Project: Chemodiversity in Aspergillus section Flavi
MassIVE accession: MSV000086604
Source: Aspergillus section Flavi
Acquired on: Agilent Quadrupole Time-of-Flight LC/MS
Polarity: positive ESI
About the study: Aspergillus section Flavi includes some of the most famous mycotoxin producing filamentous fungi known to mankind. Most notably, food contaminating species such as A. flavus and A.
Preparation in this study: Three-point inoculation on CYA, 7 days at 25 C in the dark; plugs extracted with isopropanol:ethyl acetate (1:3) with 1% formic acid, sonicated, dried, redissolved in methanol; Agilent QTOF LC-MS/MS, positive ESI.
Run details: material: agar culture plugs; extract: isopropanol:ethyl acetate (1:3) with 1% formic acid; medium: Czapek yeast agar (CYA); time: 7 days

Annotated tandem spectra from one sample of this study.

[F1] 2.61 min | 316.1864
strong (>30%): 316.186 [C14H26N3O5+ precursor]
medium (5-30%): 72.081 [C4H10N+] 89.107 [C4H13N2+] 200.091 [C9H14NO4+] 299.159 [C14H23N2O5+]
weak (<5%): 86.095 [C5H12N+] 183.112 [C9H15N2O2+] 228.085 [C10H14NO5+] 288.189 298.174 [C14H24N3O4+]
Which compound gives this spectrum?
Likely formula C14H25N3O5 ([M+H]+, ion C14H26N3O5+). Class: Carboxylic acids and derivatives. Confidence 0.97.
Ranked candidates for C14H25N3O5 [M+H]+: CC(C)CC(NC(=O)C1OC1C(=O)O)C(=O)NCCCCN (37%); CCC(C)C(NC(=O)C1OC1C(=O)O)C(=O)NCCCCN (11%); none of these (52%)

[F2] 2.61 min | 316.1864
strong (>30%): 72.081 [C4H10N+] 200.092 [C9H14NO4+]
medium (5-30%): 86.096 [C5H12N+] 89.107 [C4H13N2+] 132.029 [C4H6NO4+] 144.029 [C5H6NO4+] 299.161 [C14H23N2O5+] 316.187 [C14H26N3O5+ precursor]
weak (<5%): 89.024 183.111
Annotation?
Likely formula C14H25N3O5 ([M+H]+, ion C14H26N3O5+). Class: Carboxylic acids and derivatives. Confidence 1.00.
Ranked candidates for C14H25N3O5 [M+H]+: CC(C)CC(NC(=O)C1OC1C(=O)O)C(=O)NCCCCN (37%); CCC(C)C(NC(=O)C1OC1C(=O)O)C(=O)NCCCCN (11%); none of these (52%)

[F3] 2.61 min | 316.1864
strong (>30%): 69.070 [C5H9+] 72.081 [C4H10N+]
medium (5-30%): 43.018 [C2H3O+] 43.053 [C3H7+] 44.049 [C2H6N+] 55.018 [C3H3O+] 71.012 [C3H3O2+] 86.096 [C5H12N+] 88.038 [C3H6NO2+] 132.029 [C4H6NO4+]
Best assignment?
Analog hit: a known compound | CC(C)CCNC(=O)C(CC(C)C)NC(=O)C1OC1C(=O)O | [M+H]+ | delta +0.9952 | +N -CH. Formula C14H25N3O5, [M+H]+. The formula is firmer than the structure.

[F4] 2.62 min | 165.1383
strong (>30%): 82.065 [C5H8N+] 122.083 [C7H10N2+•] 165.138 [C10H17N2+ precursor]
medium (5-30%): 47.959 67.042 150.115 151.118
weak (<5%): 55.053 [C4H7+] 124.051 149.109
Which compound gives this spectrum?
Likely formula C10H16N2 ([M+H]+, ion C10H17N2+). Confidence 0.98.
Ranked candidates for C10H16N2 [M+H]+: 2-ethyl-3-(2-methylpropyl)pyrazine, CCc1nccnc1CC(C)C (16%); 3,5-Dimethyl-2-isobutylpyrazine, Cc1cnc(CC(C)C)c(C)n1 (15%); 2,5-Diethyl-3,6-dimethylpyrazine, CCc1nc(C)c(CC)nc1C (6%); 3-Butyl-2,5-dimethylpyrazine, CCCCc1nc(C)cnc1C (5%); 2-Butyl-3,5-dimethylpyrazine, CCCCc1ncc(C)nc1C (4%); none of these (54%)

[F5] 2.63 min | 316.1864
strong (>30%): 316.187 [C14H26N3O5+ precursor]
medium (5-30%): 72.081 [C4H10N+] 200.092 [C9H14NO4+] 299.160 [C14H23N2O5+]
weak (<5%): 86.096 [C5H12N+] 89.107 [C4H13N2+] 183.113 [C9H15N2O2+] 228.086 [C10H14NO5+] 254.186 [C13H24N3O2+] 298.175 [C14H24N3O4+]
Identity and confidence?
Likely formula C14H25N3O5 ([M+H]+, ion C14H26N3O5+). Class: Carboxylic acids and derivatives. Confidence 0.97.
Ranked candidates for C14H25N3O5 [M+H]+: CC(C)CC(NC(=O)C1OC1C(=O)O)C(=O)NCCCCN (37%); CCC(C)C(NC(=O)C1OC1C(=O)O)C(=O)NCCCCN (11%); none of these (52%)

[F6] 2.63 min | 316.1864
strong (>30%): 72.081 [C4H10N+] 200.092 [C9H14NO4+]
medium (5-30%): 69.070 [C5H9+] 86.096 [C5H12N+] 89.107 [C4H13N2+] 132.029 [C4H6NO4+] 144.029 [C5H6NO4+] 299.160 [C14H23N2O5+] 316.186 [C14H26N3O5+ precursor]
weak (<5%): 89.022
Which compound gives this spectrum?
Likely formula C14H25N3O5 ([M+H]+, ion C14H26N3O5+). Class: Carboxylic acids and derivatives. Confidence 1.00.
Ranked candidates for C14H25N3O5 [M+H]+: CC(C)CC(NC(=O)C1OC1C(=O)O)C(=O)NCCCCN (37%); CCC(C)C(NC(=O)C1OC1C(=O)O)C(=O)NCCCCN (11%); none of these (52%)

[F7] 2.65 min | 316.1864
strong (>30%): 316.187 [C14H26N3O5+ precursor]
medium (5-30%): 72.081 [C4H10N+] 89.107 [C4H13N2+] 200.091 [C9H14NO4+] 299.160 [C14H23N2O5+]
weak (<5%): 86.096 [C5H12N+] 144.030 [C5H6NO4+] 183.113 [C9H15N2O2+] 228.085 298.176 [C14H24N3O4+]
What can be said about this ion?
Likely formula C14H25N3O5 ([M+H]+, ion C14H26N3O5+). Class: Carboxylic acids and derivatives. Confidence 0.97.
Ranked candidates for C14H25N3O5 [M+H]+: CC(C)CC(NC(=O)C1OC1C(=O)O)C(=O)NCCCCN (37%); CCC(C)C(NC(=O)C1OC1C(=O)O)C(=O)NCCCCN (11%); none of these (52%)

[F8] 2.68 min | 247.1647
strong (>30%): 118.123 [C6H16NO+] 229.155 [C11H21N2O3+]
medium (5-30%): 55.054 [C4H7+] 83.086 [C6H11+] 84.044 [C4H6NO+] 86.096 [C5H12N+] 130.049 [C5H8NO3+] 201.123 [C9H17N2O3+] 230.139 [C11H20NO4+] 247.164 [C11H23N2O4+ precursor]
Identity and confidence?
Likely formula C11H22N2O4 ([M+H]+, ion C11H23N2O4+). Class: Carboxylic acids and derivatives. Confidence 0.98.

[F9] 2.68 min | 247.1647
strong (>30%): 55.054 [C4H7+] 84.044 [C4H6NO+]
medium (5-30%): 41.039 [C3H5+] 43.029 43.053 [C3H7+] 56.049 [C3H6N+] 56.964 83.060 [C4H7N2+] 85.029 [C4H5O2+] 86.097 [C5H12N+]
What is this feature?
Likely formula C11H22N2O4 ([M+H]+, ion C11H23N2O4+). Class: Carboxylic acids and derivatives. Confidence 0.97.

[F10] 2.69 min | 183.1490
strong (>30%): 121.076 [C7H9N2+] 122.084 [C7H10N2+•]
medium (5-30%): 55.054 [C4H7+] 56.942 67.041 80.049 [C5H6N+] 81.044 [C4H5N2+] 82.065 [C5H8N+] 94.065 [C6H8N+] 107.060
Annotation?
Likely formula C10H18N2O ([M+H]+, ion C10H19N2O+). Confidence 0.91.

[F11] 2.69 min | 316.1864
strong (>30%): 69.070 [C5H9+] 72.081 [C4H10N+]
medium (5-30%): 43.017 [C2H3O+] 44.049 [C2H6N+] 70.028 [C3H4NO+] 71.012 [C3H3O2+] 86.023 [C3H4NO2+] 86.096 [C5H12N+] 89.022 [C3H5O3+] 89.106 [C4H13N2+]
What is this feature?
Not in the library, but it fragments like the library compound (CC(C)CCNC(=O)C(CC(C)C)NC(=O)C1OC1C(=O)O) offset by +0.9952 = +N -CH. That gives C14H25N3O5 ([M+H]+). The link is tentative.

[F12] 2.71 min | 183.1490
strong (>30%): 56.942 67.041 80.049 [C5H6N+] 82.065 [C5H8N+] 107.060 122.084 [C7H10N2+•]
medium (5-30%): 55.054 [C4H7+] 94.064 [C6H8N+] 121.076 [C7H9N2+] 135.091 [C8H11N2+]
Annotation?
Likely formula C10H18N2O ([M+H]+, ion C10H19N2O+). Confidence 0.92.

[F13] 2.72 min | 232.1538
strong (>30%): 85.028 [C4H5O2+]
medium (5-30%): 41.039 [C3H5+] 43.054 [C3H7+] 56.965 57.033 [C3H5O+] 58.065 [C3H8N+] 84.081 [C5H10N+]
weak (<5%): 60.080 85.078 86.931
What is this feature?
Ion formula C11H22NO4+; adduct and structure open. Class: Fatty Acyls. Confidence 1.00.

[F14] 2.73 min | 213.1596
strong (>30%): 55.054 [C4H7+] 79.055 [C6H7+] 80.050 [C5H6N+] 81.045 [C4H5N2+] 81.057 84.960 94.066 [C6H8N+]
medium (5-30%): 82.065 [C5H8N+] 96.081 [C6H10N+] 122.083 [C7H10N2+•]
Which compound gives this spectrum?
Likely formula C11H20N2O2 ([M+H]+, ion C11H21N2O2+). Confidence 0.95.

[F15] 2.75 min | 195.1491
strong (>30%): 177.139 [C11H17N2+] 195.149 [C11H19N2O+ precursor]
medium (5-30%): 95.073 96.080 [C6H10N+]
weak (<5%): 81.058 135.090 136.077 150.963 162.115 177.192
Best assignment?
Ion formula C11H19N2O+; adduct and structure open. Class: Azoles. Confidence 0.99.

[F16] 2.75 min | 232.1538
strong (>30%): 85.028 [C4H5O2+] 232.155 [C11H22NO4+ precursor]
medium (5-30%): 60.080 [C3H10N+] 117.073 173.080 [C8H13O4+]
weak (<5%): 43.053 62.061 86.031 99.081 184.029
Annotation?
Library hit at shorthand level: CAR 4:0 | C11H21NO4 | [M+H]+. Belongs to acylcarnitine.

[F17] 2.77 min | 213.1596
strong (>30%): 41.038 [C3H5+] 55.054 [C4H7+] 68.049 [C4H6N+] 80.050 [C5H6N+] 81.057 94.065 [C6H8N+] 147.091 [C9H11N2+] 161.107 [C10H13N2+]
medium (5-30%): 81.045 [C4H5N2+] 122.084 [C7H10N2+•]
Annotation?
Likely formula C11H20N2O2 ([M+H]+, ion C11H21N2O2+). Confidence 0.98.

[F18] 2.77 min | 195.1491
strong (>30%): 177.139 [C11H17N2+]
medium (5-30%): 79.055 [C6H7+] 81.057 95.073 96.081 [C6H10N+] 123.092 [C7H11N2+] 135.091 [C8H11N2+]
weak (<5%): 55.055 [C4H7+] 137.107 162.115
Best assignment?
Ion formula C11H19N2O+; adduct and structure open. Class: Azoles. Confidence 0.99.

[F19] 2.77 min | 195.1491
strong (>30%): 41.038 [C3H5+] 55.054 [C4H7+] 77.038 [C6H5+] 80.049 [C5H6N+] 81.058 94.065 [C6H8N+] 161.108 [C10H13N2+]
medium (5-30%): 68.049 [C4H6N+] 69.045 [C3H5N2+] 147.091 [C9H11N2+]
Annotation?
Ion formula C11H19N2O+; adduct and structure open. Confidence 1.00.

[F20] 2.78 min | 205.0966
strong (>30%): 91.054 [C7H7+] 115.054 [C9H7+] 117.057 [C8H7N+•] 118.065 [C8H8N+ (*c1c[nH]c2ccccc12)] 143.073 [C10H9N+•]
medium (5-30%): 116.061 127.054 [C10H7+] 130.065 [C9H8N+ indolylmethyl (quinolinium)] 132.080 [C9H10N+ (*Cc1c[nH]c2ccccc12)] 142.065 [C10H8N+]
Best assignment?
Tryptophan, C11H12N2O2, [M+H]+, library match (level 2). SMILES NC(Cc1c[nH]c2ccccc12)C(=O)O. Class: Organoheterocyclic compounds / Indoles and derivatives.

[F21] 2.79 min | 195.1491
strong (>30%): 55.054 [C4H7+] 68.049 [C4H6N+] 80.049 [C5H6N+] 81.057 94.065 [C6H8N+]
medium (5-30%): 41.038 [C3H5+] 81.045 [C4H5N2+] 122.084 [C7H10N2+•] 147.091 [C9H11N2+] 161.107 [C10H13N2+]
What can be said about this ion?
Ion formula C11H19N2O+; adduct and structure open. Confidence 1.00.

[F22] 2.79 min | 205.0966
strong (>30%): 91.054 [C7H7+] 115.054 [C9H7+] 117.057 [C8H7N+•] 118.065 [C8H8N+ (*c1c[nH]c2ccccc12)] 143.073 [C10H9N+•]
medium (5-30%): 90.046 [C7H6+•] 127.053 [C10H7+] 130.065 [C9H8N+ indolylmethyl (quinolinium)] 132.080 [C9H10N+ (*Cc1c[nH]c2ccccc12)] 142.065 [C10H8N+]
What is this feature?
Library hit: Tryptophan; C11H12N2O2; [M+H]+; NC(Cc1c[nH]c2ccccc12)C(=O)O. Belongs to Indoles and derivatives.

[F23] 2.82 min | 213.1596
strong (>30%): 41.038 [C3H5+] 55.054 [C4H7+] 68.049 [C4H6N+] 69.070 [C5H9+] 80.049 [C5H6N+] 81.057 94.065 [C6H8N+] 122.083 [C7H10N2+•] 147.091 [C9H11N2+] 161.107 [C10H13N2+]
What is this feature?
Likely formula C11H20N2O2 ([M+H]+, ion C11H21N2O2+). Confidence 0.98.

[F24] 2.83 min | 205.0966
strong (>30%): 118.065 [C8H8N+ (*c1c[nH]c2ccccc12)] 146.061 [C9H8NO+]
medium (5-30%): 115.054 [C9H7+] 130.065 [C9H8N+ indolylmethyl (quinolinium)] 132.081 [C9H10N+ (*Cc1c[nH]c2ccccc12)] 143.074 [C10H9N+•] 144.081 [C10H10N+] 159.091 [C10H11N2+ tryptophan immonium] 170.060 [C11H8NO+] 188.071 [C11H10NO2+]
Identity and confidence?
Putatively Tryptophan (C11H12N2O2, [M+H]+): NC(Cc1c[nH]c2ccccc12)C(=O)O. (Organoheterocyclic compounds / Indoles and derivatives)

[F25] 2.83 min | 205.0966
strong (>30%): 91.054 [C7H7+] 115.054 [C9H7+] 117.058 [C8H7N+•] 118.065 [C8H8N+ (*c1c[nH]c2ccccc12)] 130.065 [C9H8N+ indolylmethyl (quinolinium)] 143.073 [C10H9N+•]
medium (5-30%): 65.038 [C5H5+] 103.054 [C8H7+] 132.080 [C9H10N+ (*Cc1c[nH]c2ccccc12)] 142.065 [C10H8N+]
Annotation?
[M+H]+ of Tryptophan (C11H12N2O2); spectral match. NC(Cc1c[nH]c2ccccc12)C(=O)O. Belongs to Organoheterocyclic compounds > Indoles and derivatives.

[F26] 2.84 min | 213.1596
strong (>30%): 41.038 [C3H5+] 55.054 [C4H7+] 68.049 [C4H6N+] 69.070 [C5H9+] 80.049 [C5H6N+] 81.045 [C4H5N2+] 81.057 94.065 [C6H8N+] 147.092 [C9H11N2+] 161.107 [C10H13N2+]
Best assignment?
Likely formula C11H20N2O2 ([M+H]+, ion C11H21N2O2+). Confidence 0.98.

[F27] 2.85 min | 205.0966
strong (>30%): 118.065 [C8H8N+ (*c1c[nH]c2ccccc12)] 144.081 [C10H10N+] 146.060 [C9H8NO+]
medium (5-30%): 130.065 [C9H8N+ indolylmethyl (quinolinium)] 132.080 [C9H10N+ (*Cc1c[nH]c2ccccc12)] 142.065 [C10H8N+] 143.073 [C10H9N+•] 159.092 [C10H11N2+ tryptophan immonium] 170.060 [C11H8NO+] 188.070 [C11H10NO2+]
Best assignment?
[M+H]+, C11H12N2O2, NC(Cc1c[nH]c2ccccc12)C(=O)O, Tryptophan [level 2]. Compound class: Organoheterocyclic compounds / Indoles and derivatives.

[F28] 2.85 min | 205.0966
strong (>30%): 91.054 [C7H7+] 115.054 [C9H7+] 117.057 [C8H7N+•] 118.065 [C8H8N+ (*c1c[nH]c2ccccc12)] 130.065 [C9H8N+ indolylmethyl (quinolinium)] 143.073 [C10H9N+•]
medium (5-30%): 90.046 116.060 127.053 [C10H7+] 142.065 [C10H8N+]
What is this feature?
[M+H]+, C11H12N2O2, NC(Cc1c[nH]c2ccccc12)C(=O)O, Tryptophan [level 2]. Class: Organoheterocyclic compounds > Indoles and derivatives.

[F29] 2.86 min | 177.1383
strong (>30%): 96.081 [C6H10N+] 177.139 [C11H17N2+ precursor]
medium (5-30%): 55.054 [C4H7+] 79.055 [C6H7+] 81.057 95.073 123.092 [C7H11N2+] 135.092 [C8H11N2+] 161.107 [C10H13N2+] 162.115 [C10H14N2+•]
What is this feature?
Ion formula C11H17N2+; adduct and structure open. Confidence 0.94.

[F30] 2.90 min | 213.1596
strong (>30%): 41.038 [C3H5+] 55.054 [C4H7+] 68.049 [C4H6N+] 77.038 [C6H5+] 80.050 [C5H6N+] 81.057 94.065 [C6H8N+] 147.092 [C9H11N2+] 161.107 [C10H13N2+]
medium (5-30%): 177.138 [C11H17N2+]
Best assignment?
Likely formula C11H20N2O2 ([M+H]+, ion C11H21N2O2+). Confidence 0.98.

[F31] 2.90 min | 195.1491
strong (>30%): 177.139 [C11H17N2+] 195.149 [C11H19N2O+ precursor]
medium (5-30%): 81.044 [C4H5N2+] 81.058
weak (<5%): 67.053 92.966 122.085 123.090 154.975 177.178
Annotation?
Ion formula C11H19N2O+; adduct and structure open. This ion alone may not settle the call. Confidence 0.96.

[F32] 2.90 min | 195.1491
strong (>30%): 80.049 [C5H6N+]
medium (5-30%): 41.037 [C3H5+] 55.054 [C4H7+] 56.049 [C3H6N+] 67.041 79.054 [C6H7+] 94.065 [C6H8N+] 95.072 118.064 [C8H8N+] 161.107 [C10H13N2+]
Best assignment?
Ion formula C11H19N2O+; adduct and structure open. Confidence 0.98.

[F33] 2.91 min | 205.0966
strong (>30%): 146.060 [C9H8NO+] 188.070 [C11H10NO2+]
medium (5-30%): 118.066 144.081 [C10H10N+] 159.089
weak (<5%): 86.096 128.057 130.064 [C9H8N+] 132.080 [C9H10N+] 189.075
What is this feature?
Neutral formula C11H12N2O2 ([M+H]+); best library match Tryptophan, SMILES NC(Cc1c[nH]c2ccccc12)C(=O)O. The isomer O=C(O)CNCc1c[nH]c2ccccc12 fits about as well. Belongs to Indoles and derivatives.

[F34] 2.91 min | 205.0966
strong (>30%): 91.054 [C7H7+] 115.054 [C9H7+] 117.058 [C8H7N+•] 118.065 [C8H8N+]
medium (5-30%): 77.040 116.050 [C8H6N+] 116.062 [C9H8+•] 122.949 130.064 [C9H8N+] 143.073 [C10H9N+•]
Identity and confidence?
Likely formula C11H12N2O2 ([M+H]+, ion C11H13N2O2+). Confidence 0.94.
Ranked candidates for C11H12N2O2 [M+H]+: Tryptophan, NC(Cc1c[nH]c2ccccc12)C(=O)O (30%); none of these (70%)

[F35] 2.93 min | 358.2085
strong (>30%): 114.103 [C5H12N3+] 358.209 [C15H28N5O5+ precursor]
medium (5-30%): 72.080 [C4H10N+] 86.098 132.028 200.091 [C9H14NO4+] 299.160 [C14H23N2O5+] 341.182 [C15H25N4O5+]
weak (<5%): 218.102 330.217
What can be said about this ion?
Level 3: C15H27N5O5 | [M+H]+ | 3-[[(2S)-1-(4-carbamimidamidobutylamino)-4-methyl-1-oxopentan-2-yl]carbamoyl]oxirane-2-carboxylic acid or isomer | CC(C)CC(NC(=O)C1OC1C(=O)O)C(=O)NCCCCN=C(N)N. Compound class: Organoheterocyclic compounds > Epoxides.

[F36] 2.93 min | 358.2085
strong (>30%): 69.069 [C5H9+] 72.080 [C4H10N+] 86.096 [C5H12N+]
medium (5-30%): 55.054 [C4H7+] 84.081 [C5H10N+] 89.022 [C3H5O3+] 114.102 [C5H12N3+] 132.029 144.029 200.093 [C12H12N2O+•]
Which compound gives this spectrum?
3-[[(2S)-1-(4-carbamimidamidobutylamino)-4-methyl-1-oxopentan-2-yl]carbamoyl]oxirane-2-carboxylic acid, C15H27N5O5, [M+H]+, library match (level 2). SMILES CC(C)CC(NC(=O)C1OC1C(=O)O)C(=O)NCCCCN=C(N)N Stereochemistry is not determined. Class: Organoheterocyclic compounds / Epoxides.

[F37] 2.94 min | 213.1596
strong (>30%): 55.054 [C4H7+] 68.049 [C4H6N+] 77.038 [C6H5+] 80.049 [C5H6N+] 81.045 [C4H5N2+] 81.057 94.065 [C6H8N+] 95.073 161.108 162.115 [C10H14N2+•]
What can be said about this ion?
Likely formula C11H20N2O2 ([M+H]+, ion C11H21N2O2+). Confidence 0.97.

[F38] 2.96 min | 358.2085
strong (>30%): 69.070 [C5H9+] 72.081 [C4H10N+]
medium (5-30%): 71.013 [C3H3O2+] 86.096 [C5H12N+] 89.023 [C3H5O3+] 97.076 [C5H9N2+] 114.103 [C5H12N3+] 132.029 [C4H6NO4+] 144.029 200.091 [C9H14NO4+]
Identity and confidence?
Level 2: 3-[[(2S)-1-(4-carbamimidamidobutylamino)-4-methyl-1-oxopentan-2-yl]carbamoyl]oxirane-2-carboxylic acid | C15H27N5O5 | [M+H]+ | C(=O)(NC(CC(C)C)C(=O)NCCCCN=C(N)N)C1OC1C(=O)O Stereochemistry is not determined. Belongs to Epoxides.
